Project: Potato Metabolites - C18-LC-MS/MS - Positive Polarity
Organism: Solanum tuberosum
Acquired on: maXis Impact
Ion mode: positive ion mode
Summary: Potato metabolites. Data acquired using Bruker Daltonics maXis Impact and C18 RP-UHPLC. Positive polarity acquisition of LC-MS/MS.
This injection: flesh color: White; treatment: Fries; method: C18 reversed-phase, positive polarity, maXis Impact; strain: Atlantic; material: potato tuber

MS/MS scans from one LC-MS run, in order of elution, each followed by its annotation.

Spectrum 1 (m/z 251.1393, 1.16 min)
strong (>30%): 191.1171 [C11H15N2O+] 205.0963 [C11H13N2O2+] 220.1205 [C12H16N2O2+•] 251.1394 [C13H19N2O3+ (precursor)]
medium (5-30%): 133.0750 [C8H9N2+] 145.0749 [C9H9N2+] 146.0834 [C9H10N2+•] 159.0898 163.0874 [C9H11N2O+] 173.1065 [C11H13N2+] 174.0788 [C10H10N2O+•] 175.0854 [C10H11N2O+] 177.1021 [C10H13N2O+] 187.0857 [C11H11N2O+] 191.0813 [C10H11N2O2+] 192.1233 202.1096 [C12H14N2O+•] 203.1158 221.1284 [C12H17N2O2+] 233.1271 [C13H17N2O2+]
weak (<5%): 135.0938 137.0716 [C7H9N2O+] 147.0900 149.1091 150.1154 151.0858 [C8H11N2O+] 158.0846 165.1024 [C9H13N2O+] 171.0929 [C11H11N2+] 174.1129 175.1228 [C11H15N2+] 206.0966 207.1104 215.1163 [C13H15N2O+] 219.1165 222.1276
Assignment: C13H19N2O3+; most likely C13H18N2O3 as [M+H]+. No structure assigned.

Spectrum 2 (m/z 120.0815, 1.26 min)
strong (>30%): 91.0550 [C7H7+] 103.0543 [C8H7+]
medium (5-30%): 77.0382 [C6H5+] 92.0557 93.0689 [C7H9+] 102.0459 [C8H6+•] 104.0594 117.0604 118.0658 120.0791
weak (<5%): 75.0186 78.0438
Assignment: Ion formula C8H10N+; adduct and structure open.

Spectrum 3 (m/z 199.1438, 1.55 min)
strong (>30%): 109.0764 [C6H9N2+] 123.0925 [C7H11N2+] 124.0988 137.1065 [C8H13N2+] 163.1231 [C10H15N2+] 181.1340 [C10H17N2O+]
medium (5-30%): 81.0456 [C4H5N2+] 84.0790 94.0658 [C6H8N+] 95.0653 104.0538 105.0448 [C6H5N2+] 107.9544 108.0693 [C6H8N2+•] 110.0816 111.0839 112.0858 121.0745 123.9672 124.0741 131.0570 134.0681 134.1019 135.0900 139.0939 147.0930 148.1008 151.1222 [C9H15N2+] 152.0690 152.1084 161.1128 165.1001 166.1084 170.0748 175.0951 199.1428 [C10H19N2O2+ (precursor)]
Assignment: C10H19N2O2+; most likely C10H18N2O2 as [M+H]+. No structure assigned.

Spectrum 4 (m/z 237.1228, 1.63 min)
strong (>30%): 146.0837 [C9H10N2+•] 192.0653 [C10H10NO3+] 237.1241 [C12H17N2O3+ (precursor)]
medium (5-30%): 92.0481 95.0598 [C5H7N2+] 118.0646 [C8H8N+] 120.0788 132.0686 133.0729 145.0763 [C9H9N2+] 146.0591 [C9H8NO+] 147.0679 147.0893 148.0764 [C9H10NO+] 159.0928 175.0905 188.0956 189.1008 [C11H13N2O+] 193.0663 219.1621
weak (<5%): 95.1121 134.0843 136.0726 137.0802 149.0908 [C5H13N2O3+] 164.0801 176.0922 177.1060 194.0776 208.1158 219.1136 [C12H15N2O2+]
Assignment: Best ion formula, uncertain: C12H17N2O3+.

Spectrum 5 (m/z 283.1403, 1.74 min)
strong (>30%): 132.0797 [C9H10N+] 134.0962 [C9H12N+] 162.0919 [C10H12NO+]
medium (5-30%): 94.0650 [C6H8N+] 105.0679 106.0637 108.0451 [C6H6NO+] 108.0778 110.0602 [C6H8NO+] 112.0864 [C5H10N3+] 115.0542 [C9H7+] 117.0688 [C9H9+] 119.0734 [C8H9N+•] 120.0443 [C7H6NO+] 122.0985 135.0978 144.0789 146.0584 149.0716 [C8H9N2O+] 150.0928 159.0900 160.0757 [C10H10NO+] 161.1104 163.0939 177.1021 [C10H13N2O+] 178.0849 179.0845 202.1000 204.1138 [C11H14N3O+] 205.0966 [C11H13N2O2+] 206.0796 207.0832 221.1370 248.1060 265.1304 [C12H17N4O3+] 283.1400 [C12H19N4O4+ (precursor)]
Assignment: C12H19N4O4+; most likely C12H18N4O4 as [M+H]+. No structure assigned. Class: Carboxylic acids and derivatives.

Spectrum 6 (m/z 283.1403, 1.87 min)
strong (>30%): 132.0803 [C9H10N+] 134.0961 [C9H12N+] 162.0912 [C10H12NO+]
medium (5-30%): 94.0663 [C6H8N+] 106.0647 [C7H8N+] 108.0451 [C6H6NO+] 110.0590 [C6H8NO+] 112.0869 [C5H10N3+] 114.1025 [C5H12N3+] 117.0699 [C9H9+] 118.0651 [C8H8N+] 119.0723 [C8H9N+•] 120.0435 [C7H6NO+] 133.0860 135.0553 [C7H7N2O+] 135.0970 144.0806 [C10H10N+] 159.0908 [C10H11N2+] 160.0752 [C10H10NO+] 161.1068 [C10H13N2+] 176.1156 177.1027 [C10H13N2O+] 178.0868 [C10H12NO2+] 187.0883 204.1120 [C11H14N3O+] 205.0978 [C11H13N2O2+] 206.0811 [C11H12NO3+] 248.1004 265.1277 [C12H17N4O3+] 283.1378 [C12H19N4O4+ (precursor)]
weak (<5%): 107.0844 [C8H11+] 115.0548 [C9H7+] 122.0944 134.0604 [C8H8NO+] 163.0952 207.0806
Assignment: C12H19N4O4+; most likely C12H18N4O4 as [M+H]+. No structure assigned.

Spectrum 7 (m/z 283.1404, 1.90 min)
strong (>30%): 132.0803 [C9H10N+] 134.0958 [C9H12N+] 162.0912 [C10H12NO+]
medium (5-30%): 94.0658 [C6H8N+] 95.0613 [C5H7N2+] 106.0660 [C7H8N+] 108.0447 [C6H6NO+] 110.0604 [C6H8NO+] 112.0870 [C5H10N3+] 117.0591 117.0689 [C9H9+] 118.0658 [C8H8N+] 119.0726 [C8H9N+•] 120.0442 [C7H6NO+] 120.0790 133.0850 135.0993 144.0797 [C10H10N+] 159.0913 [C10H11N2+] 160.0755 [C10H10NO+] 161.1058 163.0925 176.1177 [C10H14N3+] 178.0860 [C10H12NO2+] 204.1109 205.0975 [C11H13N2O2+] 206.0800 [C11H12NO3+] 248.1032 [C12H14N3O3+] 265.1295 [C12H17N4O3+] 283.1362
weak (<5%): 99.0443 [C5H7O2+] 115.0556 150.0890 164.0350 [C8H6NO3+] 166.0828 [C4H12N3O4+] 177.1014 [C10H13N2O+]
Assignment: C12H19N4O4+; most likely C12H18N4O4 as [M+H]+. No structure assigned.

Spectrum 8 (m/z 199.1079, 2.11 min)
strong (>30%): 108.0680 [C6H8N2+•] 109.0761 [C6H9N2+] 121.0759 [C7H9N2+] 133.0758 [C8H9N2+] 135.0915 [C8H11N2+]
medium (5-30%): 93.0440 [C5H5N2+] 94.0545 95.0593 [C5H7N2+] 107.0614 [C6H7N2+] 110.0798 111.0544 [C5H7N2O+] 118.0624 120.0677 [C7H8N2+•] 122.0818 125.0723 132.0688 [C8H8N2+•] 134.0814 136.0956 137.0709 [C7H9N2O+] 137.1063 [C8H13N2+] 145.0762 [C9H9N2+] 151.0864 [C8H11N2O+] 151.1227 163.0866 [C9H11N2O+] 164.0866 181.0980 [C9H13N2O2+]
weak (<5%): 119.0596 [C7H7N2+] 123.0554 [C6H7N2O+] 131.0589 138.0775 146.0781
Assignment: C9H15N2O3+; most likely C9H14N2O3 as [M+H]+. No structure assigned. Class: Diazines.
Candidates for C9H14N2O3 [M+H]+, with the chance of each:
  2-Methyl-3-(2',3',4'-trihydroxybutyl)pyrazine, Cc1nccnc1CC(O)C(O)CO 36%
  4-(6-methylpyrazin-2-yl)butane-1,2,3-triol, Cc1cncc(CC(O)C(O)CO)n1 17%
  something else 47%

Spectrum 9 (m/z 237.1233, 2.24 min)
strong (>30%): 145.0753 [C9H9N2+] 146.0832 [C9H10N2+•] 159.0917 [C10H11N2+] 173.1072 [C11H13N2+] 201.1013 [C12H13N2O+] 219.1118 [C12H15N2O2+] 237.1236 [C12H17N2O3+ (precursor)]
medium (5-30%): 91.0540 [C7H7+] 106.0640 [C7H8N+] 117.0575 [C8H7N+•] 118.0645 [C8H8N+] 130.0638 [C9H8N+] 131.0608 [C8H7N2+] 132.0684 133.0738 136.0773 143.0544 147.0901 148.0946 150.0568 157.0759 [C10H9N2+] 158.0841 [C10H10N2+•] 160.0962 161.0734 170.0844 [C11H10N2+•] 171.0898 172.0963 [C8H14NO3+] 174.1106 175.0855 [C10H11N2O+] 178.1205 189.1005 202.1063 220.1145 235.1106
weak (<5%): 120.0809 [C8H10N+] 179.1172 [C10H15N2O+]
Assignment: Ion formula C12H17N2O3+; adduct and structure open.

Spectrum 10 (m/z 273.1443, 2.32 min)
strong (>30%): 121.0770 [C7H9N2+] 131.0592 [C8H7N2+] 132.0674 [C8H8N2+•] 133.0747 [C8H9N2+] 134.0819 [C5H12NO3+] 135.0923 [C8H11N2+] 145.0760 [C9H9N2+] 146.0791 147.0909 [C9H11N2+] 159.0920 [C10H11N2+] 163.0858 [C9H11N2O+] 165.1036 175.0875 [C10H11N2O+] 177.1008 [C10H13N2O+] 189.1008 [C11H13N2O+] 191.1182 [C11H15N2O+] 219.1127 [C12H15N2O2+] 237.1236 [C12H17N2O3+] 255.1330 [C12H19N2O4+] 273.1434 [C12H21N2O5+ (precursor)]
medium (5-30%): 107.0602 [C6H7N2+] 109.0765 [C6H9N2+] 122.0820 148.0955 157.0747 [C10H9N2+] 158.0823 161.1076 [C10H13N2+] 164.0925 [C6H14NO4+] 173.1080 [C11H13N2+] 178.1071 181.0986 183.1125 [C9H15N2O2+] 195.1121 [C10H15N2O2+] 201.1011 [C12H13N2O+] 207.1118 [C11H15N2O2+] 256.1338
Assignment: C12H21N2O5+; most likely C12H20N2O5 as [M+H]+. No structure assigned. Class: Diazines.
Candidates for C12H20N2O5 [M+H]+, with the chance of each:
  4-[5-(3,4-dihydroxybutyl)pyrazin-2-yl]butane-1,2,3-triol, OCC(O)CCc1cnc(CC(O)C(O)CO)cn1 18%
  something else 82%

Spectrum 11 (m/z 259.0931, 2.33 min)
strong (>30%): 132.0445 [C8H6NO+] 148.0401 [C8H6NO2+] 160.0381 [C9H6NO2+] 164.0333 [C8H6NO3+] 178.0494 [C9H8NO3+] 188.0329 [C10H6NO3+] 206.0446 [C10H8NO4+]
medium (5-30%): 94.0423 [C6H6O+•] 104.0502 [C7H6N+] 106.0270 106.0656 [C7H8N+] 109.0757 [C6H9N2+] 120.0467 124.0363 130.0277 134.0617 135.0661 [C5H11O4+] 146.0232 150.0202 150.0545 [C8H8NO2+] 152.0332 [C7H6NO3+] 158.0236 161.0420 162.0250 162.0532 168.0262 178.0142 179.0532 180.0289 [C8H6NO4+] 192.0231 200.9516 207.0469 213.9835 222.0373 224.0547 [C10H10NO5+] 242.0558
Assignment: Ion formula C10H15N2O6+; adduct and structure open.

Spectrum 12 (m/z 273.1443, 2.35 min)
strong (>30%): 121.0756 [C7H9N2+] 132.0675 [C8H8N2+•] 133.0758 [C8H9N2+] 134.0837 [C8H10N2+•] 135.0906 [C8H11N2+] 145.0751 [C9H9N2+] 146.0837 [C9H10N2+•] 147.0912 [C9H11N2+] 159.0914 [C10H11N2+] 163.0860 [C9H11N2O+] 165.1011 [C9H13N2O+] 173.1076 [C11H13N2+] 175.0862 [C10H11N2O+] 177.1013 [C10H13N2O+] 181.0976 [C9H13N2O2+] 189.1013 [C11H13N2O+] 191.1178 [C11H15N2O+] 207.1126 [C11H15N2O2+] 219.1123 [C12H15N2O2+] 237.1238 [C12H17N2O3+] 255.1324 [C12H19N2O4+] 273.1434 [C12H21N2O5+ (precursor)]
medium (5-30%): 107.0603 [C6H7N2+] 118.0652 [C8H8N+] 119.0598 [C7H7N2+] 131.0599 [C8H7N2+] 148.0938 157.0772 158.0817 [C7H12NO3+] 161.1078 [C10H13N2+] 164.0924 171.0923 [C11H11N2+] 183.1099 187.0879 [C11H11N2O+] 201.1018 [C12H13N2O+] 220.1149
Assignment: C12H21N2O5+; most likely C12H20N2O5 as [M+H]+. No structure assigned.
Candidates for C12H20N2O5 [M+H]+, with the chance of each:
  4-[5-(3,4-dihydroxybutyl)pyrazin-2-yl]butane-1,2,3-triol, OCC(O)CCc1cnc(CC(O)C(O)CO)cn1 18%
  something else 82%

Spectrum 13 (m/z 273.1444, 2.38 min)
strong (>30%): 121.0756 [C7H9N2+] 132.0675 [C8H8N2+•] 133.0758 [C8H9N2+] 134.0830 [C8H10N2+•] 135.0908 [C8H11N2+] 145.0764 [C9H9N2+] 147.0916 [C9H11N2+] 159.0912 [C10H11N2+] 163.0850 165.1028 [C9H13N2O+] 175.0863 [C10H11N2O+] 177.1015 [C10H13N2O+] 189.1020 [C11H13N2O+] 191.1175 [C11H15N2O+] 219.1126 [C12H15N2O2+] 237.1241 [C12H17N2O3+] 255.1340 [C12H19N2O4+]
medium (5-30%): 107.0599 [C6H7N2+] 108.0654 [C3H10NO3+] 131.0591 [C8H7N2+] 144.0688 [C9H8N2+•] 146.0822 148.0972 149.1072 [C9H13N2+] 157.0755 [C10H9N2+] 161.0724 161.1061 [C10H13N2+] 162.0779 [C9H10N2O+•] 171.0922 [C11H11N2+] 173.1070 [C11H13N2+] 181.0964 [C9H13N2O2+] 187.0855 [C11H11N2O+] 193.0972 [C10H13N2O2+] 201.1019 [C12H13N2O+] 207.1142 [C11H15N2O2+] 273.1438 [C12H21N2O5+ (precursor)]
Assignment: C12H21N2O5+; most likely C12H20N2O5 as [M+H]+. No structure assigned.
Candidates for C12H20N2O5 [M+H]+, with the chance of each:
  4-[5-(3,4-dihydroxybutyl)pyrazin-2-yl]butane-1,2,3-triol, OCC(O)CCc1cnc(CC(O)C(O)CO)cn1 18%
  something else 82%

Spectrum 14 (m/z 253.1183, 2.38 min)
strong (>30%): 122.0598 [C7H8NO+] 161.0703 [C9H9N2O+] 162.0767 [C6H12NO4+] 175.0857 [C10H11N2O+] 189.1028 [C11H13N2O+] 205.0962 [C11H13N2O2+] 217.0950 235.1064 [C12H15N2O3+] 253.1170 [C12H17N2O4+ (precursor)]
medium (5-30%): 98.9865 108.0399 115.0693 120.0438 [C7H6NO+] 121.0822 134.0558 147.0906 [C9H11N2+] 149.0879 150.0561 [C8H8NO2+] 152.0912 160.0740 161.1089 162.0525 163.0861 [C9H11N2O+] 172.0764 [C11H10NO+] 175.1220 [C11H15N2+] 176.0905 179.1192 186.0800 [C11H10N2O+•] 188.0700 [C11H10NO2+] 190.1008 191.0799 [C10H11N2O2+] 192.0819 201.1103 205.1334 217.1331 251.1425
Assignment: Ion formula C12H17N2O4+; adduct and structure open.

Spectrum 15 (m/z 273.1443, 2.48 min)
strong (>30%): 121.0765 [C7H9N2+] 132.0677 [C8H8N2+•] 133.0755 [C8H9N2+] 135.0896 145.0751 [C9H9N2+] 147.0911 [C9H11N2+] 159.0910 [C10H11N2+] 161.1062 [C10H13N2+] 162.0774 [C9H10N2O+•] 163.0858 [C9H11N2O+] 165.1001 171.0896 173.1062 [C11H13N2+] 175.0858 [C10H11N2O+] 176.0915 [C7H14NO4+] 177.1003 187.0859 [C11H11N2O+] 189.1014 [C11H13N2O+] 191.1180 [C11H15N2O+] 193.0961 [C10H13N2O2+] 219.1112 [C12H15N2O2+] 223.1074 [C11H15N2O3+] 255.1329 [C12H19N2O4+]
medium (5-30%): 94.0657 [C6H8N+] 107.0632 108.0690 [C6H8N2+•] 131.0597 [C8H7N2+] 134.0820 [C5H12NO3+] 144.0700 148.0963 181.0957 [C9H13N2O2+] 201.1029 [C12H13N2O+] 207.1136 [C11H15N2O2+] 217.0968 237.1233 [C12H17N2O3+] 273.1443 [C12H21N2O5+ (precursor)]
Assignment: C12H21N2O5+; most likely C12H20N2O5 as [M+H]+. No structure assigned. Class: Diazines.
Candidates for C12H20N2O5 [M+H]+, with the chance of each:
  4-[5-(3,4-dihydroxybutyl)pyrazin-2-yl]butane-1,2,3-triol, OCC(O)CCc1cnc(CC(O)C(O)CO)cn1 18%
  something else 82%

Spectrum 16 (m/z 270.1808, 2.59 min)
strong (>30%): 109.0744 121.0758 [C7H9N2+] 133.0775 134.0805 [C5H12NO3+] 147.0892 148.1010 161.1068 [C10H13N2+] 162.1133 [C7H16NO3+] 163.0855 163.1223 [C10H15N2+] 175.0868 [C10H11N2O+] 175.1225 [C11H15N2+] 189.1013 [C11H13N2O+] 189.1383 [C12H17N2+] 191.1125 207.1132 [C11H15N2O2+] 216.1527 217.1337 [C13H17N2O+] 235.1077 235.1437 [C13H19N2O2+] 251.1364 253.1538 [C13H21N2O3+]
medium (5-30%): 107.0593 [C6H7N2+] 131.0624 135.0902 145.0741 161.0672 170.0845 [C11H10N2+•] 176.1243 187.1217 [C12H15N2+] 190.1387 205.0928 205.1325 [C12H17N2O+] 210.0773 217.0965 270.1794 [C13H24N3O3+ (precursor)]
Assignment: Best ion formula, uncertain: C13H24N3O3+.

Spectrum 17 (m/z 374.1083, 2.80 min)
strong (>30%): 124.0392 [C6H6NO2+] 198.0759 [C9H12NO4+]
medium (5-30%): 106.0299 125.0441 141.0192 [C6H5O4+] 147.0901 180.0652 [C9H10NO3+] 199.0776
weak (<5%): 101.0246 200.0841 207.1081 215.1205 219.1109 339.1550
Assignment: C15H20NO10+; most likely C15H19NO10 as [M+H]+. No structure assigned. Class: Organooxygen compounds.
Candidates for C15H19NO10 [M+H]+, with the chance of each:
  O=C(OCC(O)COC1OC(C(=O)O)C(O)C(O)C1O)c1cccnc1 (in silico) 15%
  O=C(OCC(CO)OC1OC(C(=O)O)C(O)C(O)C1O)c1cccnc1 (in silico) 6%
  something else 79%

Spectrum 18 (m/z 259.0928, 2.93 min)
strong (>30%): 104.0478 108.0442 [C6H6NO+] 146.0216 164.0352 [C8H6NO3+] 188.0334 [C10H6NO3+] 206.0459 [C10H8NO4+] 224.0542 [C10H10NO5+] 242.0653 [C10H12NO6+]
medium (5-30%): 80.0486 [C5H6N+] 106.0647 [C7H8N+] 111.0550 [C5H7N2O+] 111.0965 116.0497 [C8H6N+] 124.0661 132.0410 136.0412 148.0432 149.0756 149.1056 160.0401 [C9H6NO2+] 160.0720 160.0921 162.0195 172.0845 176.0325 177.0392 [C6H9O6+] 177.0628 178.0505 [C9H8NO3+] 180.0323 181.1291 183.0895 [C9H13NO3+•] 188.0909 [C8H14NO4+] 194.0430 207.0490 225.0560 257.1112
Assignment: C10H15N2O6+; most likely C10H11NO6 as [M+NH4]+. No structure assigned.
